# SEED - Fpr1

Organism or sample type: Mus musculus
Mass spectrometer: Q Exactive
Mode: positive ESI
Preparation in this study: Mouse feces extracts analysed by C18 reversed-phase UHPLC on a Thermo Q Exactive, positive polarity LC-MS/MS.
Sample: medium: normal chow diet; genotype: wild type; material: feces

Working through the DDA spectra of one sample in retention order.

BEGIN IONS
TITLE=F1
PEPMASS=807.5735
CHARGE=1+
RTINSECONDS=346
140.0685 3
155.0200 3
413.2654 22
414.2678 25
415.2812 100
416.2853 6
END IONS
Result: Composition C48H80NaO8+; not identified further. Estimated probability 1.00.
Peaks:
  415.2812: C24H40NaO4+
  413.2654: C24H38NaO4+

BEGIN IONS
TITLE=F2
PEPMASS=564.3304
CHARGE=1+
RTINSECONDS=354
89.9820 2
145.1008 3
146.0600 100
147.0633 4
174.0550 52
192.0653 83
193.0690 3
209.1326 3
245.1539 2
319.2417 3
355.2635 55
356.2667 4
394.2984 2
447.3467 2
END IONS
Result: C34H46NO6+; most likely C34H45NO6 as [M+H]+. No structure assigned. Estimated probability 0.93.
Chance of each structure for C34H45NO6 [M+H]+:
  CC(CCC(=O)O)C1CCC2C3C(=O)CC4CC(OC(=O)CC5C(=O)Nc6ccccc65)CCC4(C)C3CCC12C (in silico), p=0.14
  CC(CCC(=O)O)C1CCC2C3CCC4CC(OC(=O)CC5C(=O)Nc6ccccc65)CCC4(C)C3CC(=O)C12C (in silico), p=0.05
  other, p=0.81
Peaks:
  355.2635: C24H35O2+
  192.0653: C10H10NO3+
  174.0550: C10H8NO2+
  146.0600: C9H8NO+

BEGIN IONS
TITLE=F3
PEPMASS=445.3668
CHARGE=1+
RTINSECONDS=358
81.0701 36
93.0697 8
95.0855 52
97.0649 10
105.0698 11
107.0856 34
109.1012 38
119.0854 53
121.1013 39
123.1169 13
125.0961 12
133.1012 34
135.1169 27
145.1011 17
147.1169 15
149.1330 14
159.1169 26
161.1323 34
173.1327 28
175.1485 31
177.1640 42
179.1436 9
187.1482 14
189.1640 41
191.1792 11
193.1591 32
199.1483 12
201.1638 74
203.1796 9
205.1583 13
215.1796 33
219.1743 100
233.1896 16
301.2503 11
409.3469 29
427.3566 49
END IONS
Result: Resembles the [M+H]+ spectrum of Allobetulin (CC1(C)CCC23CCC4(C)C(CCC5C6(C)CCC(O)C(C)(C)C6CCC54C)C2C1OC3, m/z 443.3884); the precursor differs by +O -CH2. (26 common, 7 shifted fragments) Likely C29H48O3, observed as [M+H]+. The formula is firmer than the structure.
Peaks:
  427.3566: C29H47O2+ (loss of H2O)
  409.3469: C29H45O+ (loss of 2 H2O)
  233.1896: C16H25O+
  219.1743: C15H23O+
  215.1796: C16H23+
  205.1583: C14H21O+
  203.1796: C15H23+
  201.1638: C15H21+
  193.1591: C13H21O+
  191.1792: C14H23+
  189.1640: C14H21+
  187.1482: C14H19+
  179.1436: C12H19O+
  177.1640: C13H21+
  175.1485: C13H19+
  173.1327: C13H17+
  161.1323: C12H17+
  159.1169: C12H15+
  149.1330: C11H17+
  147.1169: C11H15+
  145.1011: C11H13+
  135.1169: C10H15+
  133.1012: C10H13+
  125.0961: C8H13O+
  123.1169: C9H15+
  121.1013: C9H13+
  119.0854: C9H11+
  109.1012: C8H13+
  107.0856: C8H11+
  105.0698: C8H9+
  97.0649: C6H9O+
  95.0855: C7H11+
  93.0697: C7H9+
  81.0701: C6H9+

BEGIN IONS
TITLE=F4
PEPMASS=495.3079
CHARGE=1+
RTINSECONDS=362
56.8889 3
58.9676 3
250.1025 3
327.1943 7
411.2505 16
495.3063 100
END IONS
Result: Composition C29H44NaO5+; not identified further. This ion alone may not settle the call. Estimated probability 0.93.
Peaks:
  495.3063: C29H44NaO5+ (precursor)
  411.2505: C24H36NaO4+ (loss of C5H8O)

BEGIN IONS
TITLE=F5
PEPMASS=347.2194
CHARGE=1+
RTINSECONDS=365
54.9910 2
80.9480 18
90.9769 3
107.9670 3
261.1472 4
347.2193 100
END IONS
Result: Not annotated.

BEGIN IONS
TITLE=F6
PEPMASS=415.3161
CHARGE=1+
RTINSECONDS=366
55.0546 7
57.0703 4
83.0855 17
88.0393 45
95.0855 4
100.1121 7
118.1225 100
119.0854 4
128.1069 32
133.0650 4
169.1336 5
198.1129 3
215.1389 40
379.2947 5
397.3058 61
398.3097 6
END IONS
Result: Best formula C22H42N2O5 as [M+H]+; not identified further.
Peaks:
  397.3058: C22H41N2O4+ (loss of H2O)
  379.2947: C22H39N2O3+ (loss of 2 H2O)
  215.1389: C10H19N2O3+
  169.1336: C9H17N2O+
  133.0650: C9H9O+
  128.1069: C7H14NO+
  118.1225: C6H16NO+
  100.1121: C6H14N+
  88.0393: C3H6NO2+
  83.0855: C6H11+
  55.0546: C4H7+

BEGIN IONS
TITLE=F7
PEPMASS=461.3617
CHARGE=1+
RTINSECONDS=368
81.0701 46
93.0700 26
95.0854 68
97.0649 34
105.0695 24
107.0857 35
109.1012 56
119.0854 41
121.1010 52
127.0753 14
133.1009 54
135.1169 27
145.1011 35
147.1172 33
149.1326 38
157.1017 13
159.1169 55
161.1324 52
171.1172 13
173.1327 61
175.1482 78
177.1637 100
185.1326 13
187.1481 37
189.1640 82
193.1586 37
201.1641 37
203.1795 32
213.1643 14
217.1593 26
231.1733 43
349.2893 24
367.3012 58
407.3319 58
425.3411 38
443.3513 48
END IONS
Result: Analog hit: Panaxatriol | CC1(C)CCCC(C)(C2CCC3(C)C2C(O)CC2C4(C)CCC(O)C(C)(C)C4C(O)CC23C)O1 | [M+H-H2O]+ | delta +1.9793 | +O -CH2. 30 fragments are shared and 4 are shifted. That gives C29H49O4+. The link is tentative.
Peaks:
  443.3513: C29H47O3+ (loss of H2O)
  425.3411: C29H45O2+ (loss of 2 H2O)
  407.3319: C29H43O+ (loss of 3 H2O)
  217.1593: C15H21O+
  203.1795: C15H23+
  201.1641: C15H21+
  189.1640: C14H21+
  187.1481: C14H19+
  185.1326: C14H17+
  177.1637: C13H21+
  175.1482: C13H19+
  173.1327: C13H17+
  171.1172: C13H15+
  161.1324: C12H17+
  159.1169: C12H15+
  157.1017: C12H13+
  149.1326: C11H17+
  147.1172: C11H15+
  145.1011: C11H13+
  135.1169: C10H15+
  133.1009: C10H13+
  121.1010: C9H13+
  119.0854: C9H11+
  109.1012: C8H13+
  107.0857: C8H11+
  105.0695: C8H9+
  97.0649: C6H9O+
  95.0854: C7H11+
  93.0700: C7H9+
  81.0701: C6H9+

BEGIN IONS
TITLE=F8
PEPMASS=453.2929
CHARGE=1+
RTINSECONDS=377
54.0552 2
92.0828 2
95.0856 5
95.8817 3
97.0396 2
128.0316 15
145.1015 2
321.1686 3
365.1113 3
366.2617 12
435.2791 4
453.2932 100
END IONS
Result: C22H42N2NaO6+; most likely C22H42N2O6 as [M+Na]+. No structure assigned. Estimated probability 0.93.
Chance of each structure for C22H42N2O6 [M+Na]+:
  N-3-hydroxy-13-methyl-hexadecanoyl glycyl-serine, CC(C)CCCCCCCCCCCC(O)CC(=O)NCC(=O)NC(CO)C(=O)O, p=0.09
  CCCCCCCCCCCCCCCC(=O)NC(CO)C(=O)NC(CO)C(=O)O (in silico), p=0.04
  other, p=0.87
Peaks:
  453.2932: C22H42N2NaO6+ (precursor)
  366.2617: C19H37NNaO4+ (loss of C3H5NO2)
  321.1686: C16H26NaO5+
  145.1015: C11H13+
  128.0316: C3H7NNaO3+
  97.0396: C4H5N2O+
  95.0856: C7H11+

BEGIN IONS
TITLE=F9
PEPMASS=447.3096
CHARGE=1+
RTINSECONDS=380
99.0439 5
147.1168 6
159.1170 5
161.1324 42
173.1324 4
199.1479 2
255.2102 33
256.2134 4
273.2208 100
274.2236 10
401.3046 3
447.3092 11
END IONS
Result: Composition C27H43O5+; not identified further. Estimated probability 1.00.
Peaks:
  447.3092: C27H43O5+ (precursor)
  273.2208: C19H29O+
  255.2102: C19H27+
  161.1324: C12H17+
  159.1170: C12H15+
  147.1168: C11H15+
  99.0439: C5H7O2+

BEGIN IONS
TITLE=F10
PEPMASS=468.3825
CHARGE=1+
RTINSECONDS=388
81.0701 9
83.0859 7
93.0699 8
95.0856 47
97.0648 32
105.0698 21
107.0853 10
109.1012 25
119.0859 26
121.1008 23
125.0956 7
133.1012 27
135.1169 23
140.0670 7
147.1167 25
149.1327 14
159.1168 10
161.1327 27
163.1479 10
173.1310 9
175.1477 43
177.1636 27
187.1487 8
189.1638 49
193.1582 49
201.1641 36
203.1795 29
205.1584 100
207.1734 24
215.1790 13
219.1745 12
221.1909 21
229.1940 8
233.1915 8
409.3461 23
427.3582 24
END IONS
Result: Composition C31H50NO2+; not identified further. This ion alone may not settle the call. Estimated probability 0.95.
Peaks:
  427.3582: C29H47O2+ (loss of C2H3N)
  409.3461: C29H45O+ (loss of C2H5NO)
  229.1940: C17H25+
  221.1909: C15H25O+
  219.1745: C15H23O+
  215.1790: C16H23+
  207.1734: C14H23O+
  205.1584: C14H21O+
  203.1795: C15H23+
  201.1641: C15H21+
  193.1582: C13H21O+
  189.1638: C14H21+
  187.1487: C14H19+
  177.1636: C13H21+
  175.1477: C13H19+
  163.1479: C12H19+
  161.1327: C12H17+
  159.1168: C12H15+
  149.1327: C11H17+
  147.1167: C11H15+
  135.1169: C10H15+
  133.1012: C10H13+
  125.0956: C8H13O+
  121.1008: C9H13+
  119.0859: C9H11+
  109.1012: C8H13+
  107.0853: C8H11+
  105.0698: C8H9+
  97.0648: C6H9O+
  95.0856: C7H11+
  93.0699: C7H9+
  83.0859: C6H11+
  81.0701: C6H9+

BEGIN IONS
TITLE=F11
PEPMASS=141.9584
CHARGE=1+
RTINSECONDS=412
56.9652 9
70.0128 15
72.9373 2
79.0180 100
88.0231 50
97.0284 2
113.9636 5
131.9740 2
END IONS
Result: No annotation.

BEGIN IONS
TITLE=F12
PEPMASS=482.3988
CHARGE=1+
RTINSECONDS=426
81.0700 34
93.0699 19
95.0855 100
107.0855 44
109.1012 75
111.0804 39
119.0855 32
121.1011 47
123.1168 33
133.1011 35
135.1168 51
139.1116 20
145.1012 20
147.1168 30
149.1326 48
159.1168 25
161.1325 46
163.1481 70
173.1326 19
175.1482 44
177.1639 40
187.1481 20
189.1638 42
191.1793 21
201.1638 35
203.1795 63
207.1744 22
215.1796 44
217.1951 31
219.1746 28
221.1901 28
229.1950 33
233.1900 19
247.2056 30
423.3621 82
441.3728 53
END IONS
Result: Ion formula probably C32H52NO2+. This ion alone may not settle the call. Estimated probability 0.71.
Peaks:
  441.3728: C30H49O2+ (loss of C2H3N)
  423.3621: C30H47O+ (loss of C2H5NO)
  247.2056: C17H27O+
  233.1900: C16H25O+
  229.1950: C17H25+
  221.1901: C15H25O+
  219.1746: C15H23O+
  217.1951: C16H25+
  215.1796: C16H23+
  207.1744: C14H23O+
  203.1795: C15H23+
  201.1638: C15H21+
  191.1793: C14H23+
  189.1638: C14H21+
  187.1481: C14H19+
  177.1639: C13H21+
  175.1482: C13H19+
  173.1326: C13H17+
  163.1481: C12H19+
  161.1325: C12H17+
  159.1168: C12H15+
  149.1326: C11H17+
  147.1168: C11H15+
  145.1012: C11H13+
  139.1116: C9H15O+
  135.1168: C10H15+
  133.1011: C10H13+
  123.1168: C9H15+
  121.1011: C9H13+
  119.0855: C9H11+
  111.0804: C7H11O+
  109.1012: C8H13+
  107.0855: C8H11+
  95.0855: C7H11+
  93.0699: C7H9+
  81.0700: C6H9+

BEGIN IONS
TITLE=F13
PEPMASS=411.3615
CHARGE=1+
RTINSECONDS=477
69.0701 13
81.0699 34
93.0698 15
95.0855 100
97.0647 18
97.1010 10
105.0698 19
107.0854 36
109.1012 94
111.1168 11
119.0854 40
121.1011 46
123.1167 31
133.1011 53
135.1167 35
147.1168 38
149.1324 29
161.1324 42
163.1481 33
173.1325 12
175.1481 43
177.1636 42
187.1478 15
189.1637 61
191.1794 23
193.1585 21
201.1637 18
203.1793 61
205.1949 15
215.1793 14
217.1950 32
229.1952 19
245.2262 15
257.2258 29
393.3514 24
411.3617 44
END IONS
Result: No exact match. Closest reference: Katonic acid methyl ester, COC(=O)C1(C)CCC2(C)CCC3(C)C(=CCC4C5(C)CCC(O)C(C)(C)C5CCC43C)C2C1 ([M+H-H2O]+ 453.3727), shifted by -42.0106 (-C2H2O). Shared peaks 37, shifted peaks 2. That gives C29H47O+. The link is tentative.
Peaks:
  411.3617: C29H47O+ (precursor)
  393.3514: C29H45+ (loss of H2O)
  245.2262: C18H29+
  217.1950: C16H25+
  215.1793: C16H23+
  205.1949: C15H25+
  203.1793: C15H23+
  201.1637: C15H21+
  191.1794: C14H23+
  189.1637: C14H21+
  187.1478: C14H19+
  177.1636: C13H21+
  175.1481: C13H19+
  173.1325: C13H17+
  163.1481: C12H19+
  161.1324: C12H17+
  149.1324: C11H17+
  147.1168: C11H15+
  135.1167: C10H15+
  133.1011: C10H13+
  123.1167: C9H15+
  121.1011: C9H13+
  119.0854: C9H11+
  109.1012: C8H13+
  107.0854: C8H11+
  105.0698: C8H9+
  97.1010: C7H13+
  95.0855: C7H11+
  93.0698: C7H9+
  81.0699: C6H9+
  69.0701: C5H9+
